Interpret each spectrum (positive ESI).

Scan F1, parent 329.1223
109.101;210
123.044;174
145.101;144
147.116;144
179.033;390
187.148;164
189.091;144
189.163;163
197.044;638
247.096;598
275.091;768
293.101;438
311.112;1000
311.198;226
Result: Likely formula C15H20O8 ([M+H]+, ion C15H21O8+). Confidence 0.94. Retention 3.8 min.
Peak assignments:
  m/z 311.112 C15H19O7+
  m/z 293.101 C15H17O6+
  m/z 275.091 C15H15O5+
  m/z 247.096 C14H15O4+
  m/z 197.044 C9H9O5+
  m/z 189.091 C12H13O2+
  m/z 179.033 C9H7O4+
  m/z 147.116 C11H15+
  m/z 145.101 C11H13+
  m/z 123.044 C7H7O2+
  m/z 109.101 C8H13+

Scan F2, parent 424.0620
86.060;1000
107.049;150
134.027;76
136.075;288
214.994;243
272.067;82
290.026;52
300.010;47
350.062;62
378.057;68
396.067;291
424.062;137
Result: Likely formula C17H17N3O6S2 ([M+H]+, ion C17H18N3O6S2+). Confidence 0.88. Retention 3.8 min.
Peak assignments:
  m/z 424.062 precursor
  m/z 396.067 C16H18N3O5S2+
  m/z 378.057 C16H16N3O4S2+
  m/z 350.062 C15H16N3O3S2+
  m/z 300.010 C10H10N3O4S2+
  m/z 290.026 C9H12N3O4S2+
  m/z 136.075 C8H10NO+
  m/z 134.027 C4H8NO2S+
  m/z 107.049 C7H7O+
  m/z 86.060 C4H8NO+

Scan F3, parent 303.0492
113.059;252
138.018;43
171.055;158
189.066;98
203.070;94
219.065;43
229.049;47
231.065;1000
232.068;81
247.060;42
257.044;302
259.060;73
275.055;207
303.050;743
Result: The ion is C15H11O7+. Confidence 1.00. Retention 3.8 min.
Peak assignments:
  m/z 303.050 precursor
  m/z 275.055 C14H11O6+
  m/z 259.060 C14H11O5+
  m/z 257.044 C14H9O5+
  m/z 247.060 C13H11O5+
  m/z 231.065 C13H11O4+
  m/z 229.049 C13H9O4+
  m/z 219.065 C12H11O4+
  m/z 203.070 C12H11O3+

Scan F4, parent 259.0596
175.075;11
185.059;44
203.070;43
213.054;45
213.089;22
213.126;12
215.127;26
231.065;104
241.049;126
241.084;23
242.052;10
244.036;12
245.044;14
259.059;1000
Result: The ion is C14H11O5+. Confidence 1.00. Retention 3.8 min.
Peak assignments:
  m/z 259.059 precursor
  m/z 245.044 C13H9O5+
  m/z 241.049 C14H9O4+
  m/z 231.065 C13H11O4+
  m/z 213.054 C13H9O3+
  m/z 203.070 C12H11O3+
  m/z 185.059 C12H9O2+
  m/z 175.075 C11H11O2+

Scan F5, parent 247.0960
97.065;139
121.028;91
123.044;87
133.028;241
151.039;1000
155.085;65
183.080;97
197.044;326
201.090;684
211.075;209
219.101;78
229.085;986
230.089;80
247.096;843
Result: The ion is C14H15O4+. Confidence 1.00. Retention 3.8 min.
Peak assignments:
  m/z 247.096 precursor
  m/z 229.085 C14H13O3+
  m/z 219.101 C13H15O3+
  m/z 211.075 C14H11O2+
  m/z 201.090 C13H13O2+
  m/z 183.080 C13H11O+
  m/z 155.085 C12H11+
  m/z 151.039 C8H7O3+
  m/z 133.028 C8H5O2+
  m/z 123.044 C7H7O2+
  m/z 121.028 C7H5O2+
  m/z 97.065 C6H9O+

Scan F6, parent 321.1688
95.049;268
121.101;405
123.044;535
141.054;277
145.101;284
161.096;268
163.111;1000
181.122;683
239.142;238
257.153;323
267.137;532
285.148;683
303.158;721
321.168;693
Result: The ion is C18H25O5+. Confidence 1.00. Retention 3.8 min.
Peak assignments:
  m/z 321.168 precursor
  m/z 303.158 C18H23O4+
  m/z 285.148 C18H21O3+
  m/z 267.137 C18H19O2+
  m/z 257.153 C17H21O2+
  m/z 239.142 C17H19O+
  m/z 181.122 C11H17O2+
  m/z 163.111 C11H15O+
  m/z 161.096 C11H13O+
  m/z 145.101 C11H13+
  m/z 141.054 C7H9O3+
  m/z 123.044 C7H7O2+
  m/z 95.049 C6H7O+

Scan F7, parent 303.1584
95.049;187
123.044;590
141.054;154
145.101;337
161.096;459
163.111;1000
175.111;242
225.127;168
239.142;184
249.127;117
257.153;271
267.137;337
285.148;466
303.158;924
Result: The ion is C18H23O4+. Confidence 1.00. Retention 3.9 min.
Peak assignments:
  m/z 303.158 precursor
  m/z 285.148 C18H21O3+
  m/z 267.137 C18H19O2+
  m/z 257.153 C17H21O2+
  m/z 249.127 C18H17O+
  m/z 239.142 C17H19O+
  m/z 225.127 C16H17O+
  m/z 175.111 C12H15O+
  m/z 163.111 C11H15O+
  m/z 161.096 C11H13O+
  m/z 145.101 C11H13+
  m/z 141.054 C7H9O3+
  m/z 123.044 C7H7O2+
  m/z 95.049 C6H7O+

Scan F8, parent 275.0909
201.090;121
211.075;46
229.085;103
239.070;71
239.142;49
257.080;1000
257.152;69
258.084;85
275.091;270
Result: The ion is C15H15O5+. Confidence 1.00. Retention 3.9 min.
Peak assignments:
  m/z 275.091 precursor
  m/z 257.080 C15H13O4+
  m/z 239.070 C15H11O3+
  m/z 229.085 C14H13O3+
  m/z 211.075 C14H11O2+
  m/z 201.090 C13H13O2+

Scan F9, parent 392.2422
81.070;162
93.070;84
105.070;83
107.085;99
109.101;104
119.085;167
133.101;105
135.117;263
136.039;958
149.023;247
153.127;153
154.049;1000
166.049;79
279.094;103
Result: Likely formula C22H33NO5 ([M+H]+, ion C22H34NO5+). Confidence 0.95. Retention 3.9 min.
Peak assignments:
  m/z 166.049 C8H8NO3+
  m/z 154.049 C7H8NO3+
  m/z 153.127 C10H17O+
  m/z 149.023 C8H5O3+
  m/z 136.039 C7H6NO2+
  m/z 135.117 C10H15+
  m/z 133.101 C10H13+
  m/z 119.085 C9H11+
  m/z 109.101 C8H13+
  m/z 107.085 C8H11+
  m/z 105.070 C8H9+
  m/z 93.070 C7H9+
  m/z 81.070 C6H9+

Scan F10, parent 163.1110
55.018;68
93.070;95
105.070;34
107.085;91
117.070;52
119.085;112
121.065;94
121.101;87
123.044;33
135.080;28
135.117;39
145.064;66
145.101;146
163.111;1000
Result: The ion is C11H15O+. Confidence 1.00. May be an in-source fragment of F6. Retention 3.9 min.
Peak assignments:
  m/z 163.111 precursor
  m/z 145.101 C11H13+
  m/z 135.117 C10H15+
  m/z 135.080 C9H11O+
  m/z 121.065 C8H9O+
  m/z 119.085 C9H11+
  m/z 117.070 C9H9+
  m/z 107.085 C8H11+
  m/z 105.070 C8H9+
  m/z 93.070 C7H9+
  m/z 55.018 C3H3O+

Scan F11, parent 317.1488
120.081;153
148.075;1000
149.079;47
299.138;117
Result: Tentative composition C17H21N2O4+. Confidence 0.81. Retention 3.9 min.
Peak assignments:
  m/z 299.138 C17H19N2O3+
  m/z 148.075 C9H10NO+
  m/z 120.081 C8H10N+

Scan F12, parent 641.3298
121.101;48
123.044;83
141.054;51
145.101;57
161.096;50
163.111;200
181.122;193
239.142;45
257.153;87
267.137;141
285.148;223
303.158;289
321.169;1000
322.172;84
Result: The ion is C36H49O10+. Confidence 0.93. Retention 3.9 min.
Peak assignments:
  m/z 321.169 C18H25O5+
  m/z 303.158 C18H23O4+
  m/z 285.148 C18H21O3+
  m/z 267.137 C18H19O2+
  m/z 257.153 C17H21O2+
  m/z 239.142 C17H19O+
  m/z 181.122 C11H17O2+
  m/z 163.111 C11H15O+
  m/z 161.096 C11H13O+
  m/z 145.101 C11H13+
  m/z 141.054 C7H9O3+
  m/z 123.044 C7H7O2+

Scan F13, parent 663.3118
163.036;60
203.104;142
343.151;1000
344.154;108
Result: The ion is C36H48NaO10+. Confidence 0.92. Retention 3.9 min.
Peak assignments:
  m/z 343.151 C18H24NaO5+
  m/z 203.104 C11H16NaO2+
  m/z 163.036 C7H8NaO3+

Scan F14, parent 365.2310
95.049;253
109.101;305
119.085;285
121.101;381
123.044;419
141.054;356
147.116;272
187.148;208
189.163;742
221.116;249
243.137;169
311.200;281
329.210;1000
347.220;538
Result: The ion is C21H33O5+. Confidence 1.00. Retention 3.9 min.
Peak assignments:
  m/z 347.220 C21H31O4+
  m/z 329.210 C21H29O3+
  m/z 311.200 C21H27O2+
  m/z 221.116 C13H17O3+
  m/z 189.163 C14H21+
  m/z 187.148 C14H19+
  m/z 147.116 C11H15+
  m/z 141.054 C7H9O3+
  m/z 123.044 C7H7O2+
  m/z 119.085 C9H11+
  m/z 109.101 C8H13+
  m/z 95.049 C6H7O+

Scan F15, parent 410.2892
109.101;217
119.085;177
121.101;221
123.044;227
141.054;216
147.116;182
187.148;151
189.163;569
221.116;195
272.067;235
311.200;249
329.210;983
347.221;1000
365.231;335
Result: Likely formula C23H36O5 ([M+NH4]+, ion C23H40NO5+). Confidence 0.96. Retention 3.9 min.
Peak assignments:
  m/z 365.231 C21H33O5+
  m/z 347.221 C21H31O4+
  m/z 329.210 C21H29O3+
  m/z 311.200 C21H27O2+
  m/z 221.116 C13H17O3+
  m/z 189.163 C14H21+
  m/z 187.148 C14H19+
  m/z 147.116 C11H15+
  m/z 141.054 C7H9O3+
  m/z 123.044 C7H7O2+
  m/z 119.085 C9H11+
  m/z 109.101 C8H13+

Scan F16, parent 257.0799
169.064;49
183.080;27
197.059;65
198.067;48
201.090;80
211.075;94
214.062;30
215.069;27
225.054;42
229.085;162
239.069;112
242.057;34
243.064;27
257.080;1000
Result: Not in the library, but it fragments like (R)Semivioxanthin (COc1cc(O)c2c(O)c3c(cc2c1)CC(C)OC3=O) offset by -18.0106 = -H2O. That gives C15H13O4+. Treat the relationship as a lead only. Retention 3.9 min.
Peak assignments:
  m/z 257.080 precursor
  m/z 242.057 C14H10O4+•
  m/z 239.069 C15H11O3+
  m/z 229.085 C14H13O3+
  m/z 225.054 C14H9O3+
  m/z 214.062 C13H10O3+•
  m/z 211.075 C14H11O2+
  m/z 201.090 C13H13O2+
  m/z 198.067 C13H10O2+•
  m/z 197.059 C13H9O2+
  m/z 183.080 C13H11O+

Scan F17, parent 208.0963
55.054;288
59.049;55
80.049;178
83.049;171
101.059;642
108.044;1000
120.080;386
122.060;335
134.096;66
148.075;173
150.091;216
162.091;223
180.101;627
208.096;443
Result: The ion is C11H14NO3+. Confidence 0.99. Retention 3.9 min.
Peak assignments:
  m/z 208.096 precursor
  m/z 180.101 C10H14NO2+
  m/z 162.091 C10H12NO+
  m/z 150.091 C9H12NO+
  m/z 148.075 C9H10NO+
  m/z 134.096 C9H12N+
  m/z 122.060 C7H8NO+
  m/z 120.080 C8H10N+
  m/z 108.044 C6H6NO+
  m/z 101.059 C5H9O2+
  m/z 83.049 C5H7O+
  m/z 80.049 C5H6N+
  m/z 59.049 C3H7O+
  m/z 55.054 C4H7+
Ranked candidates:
  5-[2-formyl-5-(hydroxymethyl)pyrrol-1-yl]pentanoic acid, O=Cc1ccc(CO)n1CCCCC(=O)O as [M+H-H2O]+ (in silico): 0.06
  CC(C)C1C(=O)OCc2ccc(C=O)n21 as [M+H]+: 0.06
  CC(CC(=O)O)Cn1c(C=O)ccc1CO as [M+H-H2O]+ (in silico): 0.03
  not listed: 0.85

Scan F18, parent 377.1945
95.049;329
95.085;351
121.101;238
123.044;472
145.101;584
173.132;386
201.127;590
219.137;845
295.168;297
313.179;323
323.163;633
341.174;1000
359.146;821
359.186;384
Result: Likely formula C21H28O6 ([M+H]+, ion C21H29O6+). Confidence 0.91. Retention 3.9 min.
Peak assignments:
  m/z 359.186 C21H27O5+
  m/z 341.174 C21H25O4+
  m/z 323.163 C21H23O3+
  m/z 313.179 C20H25O3+
  m/z 295.168 C20H23O2+
  m/z 219.137 C14H19O2+
  m/z 201.127 C14H17O+
  m/z 173.132 C13H17+
  m/z 145.101 C11H13+
  m/z 123.044 C7H7O2+
  m/z 95.085 C7H11+
  m/z 95.049 C6H7O+

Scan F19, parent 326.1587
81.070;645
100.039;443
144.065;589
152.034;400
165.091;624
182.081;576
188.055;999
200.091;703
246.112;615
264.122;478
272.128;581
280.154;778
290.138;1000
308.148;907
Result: Likely formula C16H23NO6 ([M+H]+, ion C16H24NO6+). Confidence 0.98. Retention 3.9 min.
Peak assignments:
  m/z 308.148 C16H22NO5+
  m/z 290.138 C16H20NO4+
  m/z 280.154 C15H22NO4+
  m/z 272.128 C16H18NO3+
  m/z 264.122 C14H18NO4+
  m/z 246.112 C14H16NO3+
  m/z 200.091 C9H14NO4+
  m/z 188.055 C7H10NO5+
  m/z 182.081 C9H12NO3+
  m/z 165.091 C10H13O2+
  m/z 152.034 C7H6NO3+
  m/z 144.065 C6H10NO3+
  m/z 100.039 C4H6NO2+
  m/z 81.070 C6H9+

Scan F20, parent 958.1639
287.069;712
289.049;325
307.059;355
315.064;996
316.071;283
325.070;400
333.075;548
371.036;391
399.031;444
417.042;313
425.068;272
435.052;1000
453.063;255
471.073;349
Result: Not annotated. Retention 3.9 min.

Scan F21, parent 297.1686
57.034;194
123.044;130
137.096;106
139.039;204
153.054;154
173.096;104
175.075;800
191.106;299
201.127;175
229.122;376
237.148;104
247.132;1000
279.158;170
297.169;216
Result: The ion is C16H25O5+. Confidence 0.98. Retention 3.9 min.
Peak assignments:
  m/z 297.169 precursor
  m/z 279.158 C16H23O4+
  m/z 247.132 C15H19O3+
  m/z 237.148 C14H21O3+
  m/z 229.122 C15H17O2+
  m/z 201.127 C14H17O+
  m/z 191.106 C12H15O2+
  m/z 153.054 C8H9O3+
  m/z 139.039 C7H7O3+
  m/z 137.096 C9H13O+
  m/z 123.044 C7H7O2+
  m/z 57.034 C3H5O+

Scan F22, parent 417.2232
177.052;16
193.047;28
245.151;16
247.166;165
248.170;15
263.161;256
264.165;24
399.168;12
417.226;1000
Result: Likely formula C22H34O6 ([M+Na]+, ion C22H34NaO6+). Confidence 0.97. Retention 4.0 min.
Peak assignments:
  m/z 417.226 precursor
  m/z 263.161 C14H24NaO3+
  m/z 247.166 C14H24NaO2+
  m/z 245.151 C14H22NaO2+
  m/z 193.047 C8H10NaO4+
  m/z 177.052 C8H10NaO3+
Ranked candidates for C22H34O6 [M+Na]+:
  Guignardone W, COC1CC(O)C2=C(CC3C(C(C)=CCC(O)C(C)(C)O)CCC3(C)O2)C1=O: 0.15
  not listed: 0.85

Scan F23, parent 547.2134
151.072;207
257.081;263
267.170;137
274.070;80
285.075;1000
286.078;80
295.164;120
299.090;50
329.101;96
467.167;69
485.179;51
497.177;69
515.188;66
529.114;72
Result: No annotation. Retention 4.0 min.

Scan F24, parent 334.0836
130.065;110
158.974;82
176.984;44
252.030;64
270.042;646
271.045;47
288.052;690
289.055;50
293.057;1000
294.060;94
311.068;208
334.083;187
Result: No annotation. Retention 4.0 min.

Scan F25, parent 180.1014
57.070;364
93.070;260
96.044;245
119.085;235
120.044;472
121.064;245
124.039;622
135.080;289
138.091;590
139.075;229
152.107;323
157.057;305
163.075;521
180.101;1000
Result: Tentative composition C10H14NO2+. Confidence 0.87. Retention 4.0 min.
Peak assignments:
  m/z 180.101 precursor
  m/z 163.075 C10H11O2+
  m/z 152.107 C9H14NO+
  m/z 139.075 C8H11O2+
  m/z 138.091 C8H12NO+
  m/z 135.080 C9H11O+
  m/z 124.039 C6H6NO2+
  m/z 121.064 C8H9O+
  m/z 120.044 C7H6NO+
  m/z 119.085 C9H11+
  m/z 96.044 C5H6NO+
  m/z 93.070 C7H9+
  m/z 57.070 C4H9+

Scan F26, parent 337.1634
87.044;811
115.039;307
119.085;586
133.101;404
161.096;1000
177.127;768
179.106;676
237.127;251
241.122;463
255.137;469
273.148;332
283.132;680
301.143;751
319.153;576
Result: Likely formula C18H24O6 ([M+H]+, ion C18H25O6+). Confidence 0.75. Retention 4.0 min.
Peak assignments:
  m/z 319.153 C18H23O5+
  m/z 301.143 C18H21O4+
  m/z 283.132 C18H19O3+
  m/z 273.148 C17H21O3+
  m/z 255.137 C17H19O2+
  m/z 241.122 C16H17O2+
  m/z 237.127 C17H17O+
  m/z 179.106 C11H15O2+
  m/z 177.127 C12H17O+
  m/z 161.096 C11H13O+
  m/z 133.101 C10H13+
  m/z 119.085 C9H11+
  m/z 115.039 C5H7O3+
  m/z 87.044 C4H7O2+
Ranked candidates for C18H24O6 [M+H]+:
  Dihydrotetrodecamycin, CC1OC(=O)C2=C1OC1C(O)C3(O)CCCCC3C(C)(C2=O)C1C: 0.05
  CC(CCC(=O)O)C1=CCC2(C)OC3=C(CC12)C(=O)C(O)CC3O (in silico): 0.03
  not listed: 0.92

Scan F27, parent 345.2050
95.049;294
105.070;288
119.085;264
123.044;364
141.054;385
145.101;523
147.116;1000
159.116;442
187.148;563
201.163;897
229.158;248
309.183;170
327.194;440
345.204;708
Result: The ion is C21H29O4+. Confidence 1.00. Retention 4.0 min.
Peak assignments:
  m/z 345.204 precursor
  m/z 327.194 C21H27O3+
  m/z 309.183 C21H25O2+
  m/z 229.158 C16H21O+
  m/z 201.163 C15H21+
  m/z 187.148 C14H19+
  m/z 159.116 C12H15+
  m/z 147.116 C11H15+
  m/z 145.101 C11H13+
  m/z 141.054 C7H9O3+
  m/z 123.044 C7H7O2+
  m/z 119.085 C9H11+
  m/z 105.070 C8H9+
  m/z 95.049 C6H7O+

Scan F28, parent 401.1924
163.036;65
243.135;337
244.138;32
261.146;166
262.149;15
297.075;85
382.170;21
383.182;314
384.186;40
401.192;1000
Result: Likely formula C21H30O6 ([M+Na]+, ion C21H30NaO6+). Confidence 0.96. Retention 4.0 min.
Peak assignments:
  m/z 401.192 precursor
  m/z 383.182 C21H28NaO5+
  m/z 261.146 C14H22NaO3+
  m/z 243.135 C14H20NaO2+
  m/z 163.036 C7H8NaO3+
Ranked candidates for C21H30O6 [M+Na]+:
  CC1CC(=O)C2=C(O1)OC1(C)CCC3(O)C(C)(C)C(O)CC(=O)C3(C)C1C2: 0.07
  C=CC1(C)C2CC3=C(OC(C)CC3=O)OC2(C)CCC1(O)C(C)(C)C(=O)O: 0.04
  CC1CC(=O)C2=C(O1)OC1(C)C(O)CC3C(C)(C)C(O)CC(=O)C3(C)C1C2: 0.03
  not listed: 0.86

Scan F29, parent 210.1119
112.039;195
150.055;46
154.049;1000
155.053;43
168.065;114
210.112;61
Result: Likely formula C11H15NO3 ([M+H]+, ion C11H16NO3+). Confidence 0.88. Retention 4.0 min.
Peak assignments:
  m/z 210.112 precursor
  m/z 168.065 C8H10NO3+
  m/z 154.049 C7H8NO3+
  m/z 150.055 C8H8NO2+
  m/z 112.039 C5H6NO2+

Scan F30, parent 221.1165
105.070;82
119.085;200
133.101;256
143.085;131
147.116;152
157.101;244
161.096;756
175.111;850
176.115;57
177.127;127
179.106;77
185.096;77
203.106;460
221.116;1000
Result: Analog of Terrecyclic Acid (C=C1C(=O)CC2C3CCC(C(=O)O)C12CC3(C)C); mass difference -28.0313, -C2H4. Likely C13H16O3, observed as [M+H]+. The scaffold is a hypothesis. Retention 4.0 min.
Peak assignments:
  m/z 221.116 precursor
  m/z 203.106 C13H15O2+
  m/z 185.096 C13H13O+
  m/z 179.106 C11H15O2+
  m/z 177.127 C12H17O+
  m/z 175.111 C12H15O+
  m/z 161.096 C11H13O+
  m/z 157.101 C12H13+
  m/z 147.116 C11H15+
  m/z 143.085 C11H11+
  m/z 133.101 C10H13+
  m/z 119.085 C9H11+
  m/z 105.070 C8H9+

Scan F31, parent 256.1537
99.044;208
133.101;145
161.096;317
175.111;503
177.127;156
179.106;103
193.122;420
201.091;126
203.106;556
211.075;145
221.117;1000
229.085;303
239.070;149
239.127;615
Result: Likely formula C13H18O4 ([M+NH4]+, ion C13H22NO4+). Confidence 0.95. Retention 4.0 min.
Peak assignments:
  m/z 239.127 C13H19O4+
  m/z 221.117 C13H17O3+
  m/z 203.106 C13H15O2+
  m/z 193.122 C12H17O2+
  m/z 179.106 C11H15O2+
  m/z 177.127 C12H17O+
  m/z 175.111 C12H15O+
  m/z 161.096 C11H13O+
  m/z 133.101 C10H13+
  m/z 99.044 C5H7O2+
Ranked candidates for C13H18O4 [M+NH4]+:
  CC12CCC(O)(CC=CC3CC(=O)OC3C1)O2: 0.06
  CC12CCC(=O)C(CCC(=O)O)C1CCC2=O: 0.05
  not listed: 0.89

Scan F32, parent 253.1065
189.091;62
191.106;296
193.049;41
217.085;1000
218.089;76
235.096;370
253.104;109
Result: Likely formula C13H16O5 ([M+H]+, ion C13H17O5+). Confidence 0.98. Retention 4.1 min.
Peak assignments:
  m/z 253.104 precursor
  m/z 235.096 C13H15O4+
  m/z 217.085 C13H13O3+
  m/z 193.049 C10H9O4+
  m/z 191.106 C12H15O2+
  m/z 189.091 C12H13O2+

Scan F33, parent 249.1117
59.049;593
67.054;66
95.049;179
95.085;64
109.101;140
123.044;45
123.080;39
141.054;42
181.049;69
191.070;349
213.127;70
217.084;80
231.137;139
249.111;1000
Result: The ion is C14H17O4+. Confidence 1.00. Retention 4.1 min.
Peak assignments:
  m/z 249.111 precursor
  m/z 191.070 C11H11O3+
  m/z 181.049 C9H9O4+
  m/z 141.054 C7H9O3+
  m/z 123.080 C8H11O+
  m/z 123.044 C7H7O2+
  m/z 109.101 C8H13+
  m/z 95.085 C7H11+
  m/z 95.049 C6H7O+
  m/z 67.054 C5H7+
  m/z 59.049 C3H7O+

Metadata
Sample origin: Alternaria
Instrument: Q Exactive
Sample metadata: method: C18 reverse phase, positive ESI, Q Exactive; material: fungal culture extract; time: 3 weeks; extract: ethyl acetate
Title: Chemical and Genetic Fungal Diversity
Keywords: LCMS, ALTERNARIA
MassIVE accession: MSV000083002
